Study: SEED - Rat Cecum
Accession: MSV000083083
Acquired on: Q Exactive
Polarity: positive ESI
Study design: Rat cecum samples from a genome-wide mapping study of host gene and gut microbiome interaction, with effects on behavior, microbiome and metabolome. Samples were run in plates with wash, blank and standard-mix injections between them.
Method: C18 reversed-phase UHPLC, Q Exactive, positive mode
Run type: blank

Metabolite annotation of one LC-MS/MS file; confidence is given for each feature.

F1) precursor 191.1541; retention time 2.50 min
ion at 191.154, 96 precursor
ion at 168.945, 5
ion at 148.112, 100 C10H14N+ (C2H5N lost)
ion at 135.116, 4 C10H15+ (C2H4N2 lost)
ion at 112.015, 4
Annotation?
C12H19N2+; most likely C12H18N2 as [M+H]+. No structure assigned. (p = 0.95).
Candidates for C12H18N2 [M+H]+, with the chance of each: 1-(2,3-dimethylphenyl)piperazine, Cc1cccc(N2CCNCC2)c1C, p=5%; 1-(2,4-dimethylphenyl)piperazine, Cc1ccc(N2CCNCC2)c(C)c1, p=5%; 1-(3,4-dimethylphenyl)piperazine, Cc1ccc(N2CCNCC2)cc1C, p=3%; other, p=87%

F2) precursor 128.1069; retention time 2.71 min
ion at 128.107, 100 precursor
ion at 119.001, 1
ion at 118.967, 2
ion at 111.091, 2
ion at 110.853, 1
ion at 88.076, 8 C4H10NO+ (C3H4 lost)
ion at 87.019, 2
ion at 70.066, 20 C4H8N+ (C3H6O lost)
ion at 69.070, 22 C5H9+ (C2H5NO lost)
ion at 55.935, 1
ion at 55.055, 2 C4H7+ (C3H7NO lost)
Annotation?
Ion formula C7H14NO+; adduct and structure open. (p = 0.99)

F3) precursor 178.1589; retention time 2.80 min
ion at 178.159, 100 precursor
ion at 162.169, 2
ion at 155.975, 2
ion at 134.096, 8 C9H12N+ (C3H8 lost)
ion at 111.968, 2
ion at 75.929, 2
Annotation?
C12H20N+; most likely C12H19N as [M+H]+. No structure assigned. (p = 0.92)

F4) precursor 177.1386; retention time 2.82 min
ion at 177.138, 100 precursor
ion at 153.936, 2
ion at 134.096, 27 C9H12N+ (C2H5N lost)
ion at 83.949, 1
What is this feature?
C11H17N2+; most likely C11H16N2 as [M+H]+. No structure assigned. (p = 0.92).
Candidates for C11H16N2 [M+H]+, with the chance of each: 1-(3-Methylphenyl)piperazine, Cc1cccc(N2CCNCC2)c1, p=15%; Ortho-Methylphenylpiperazine, Cc1ccccc1N1CCNCC1, p=4%; other, p=81%

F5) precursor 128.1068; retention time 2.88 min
ion at 128.107, 100 precursor
ion at 118.967, 7
ion at 111.092, 4
ion at 70.065, 17 C4H8N+ (C3H6O lost)
ion at 69.070, 34 C5H9+ (C2H5NO lost)
ion at 59.931, 5
ion at 55.054, 3 C4H7+ (C3H7NO lost)
Which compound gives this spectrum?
Ion formula C7H14NO+; adduct and structure open. (p = 0.99)
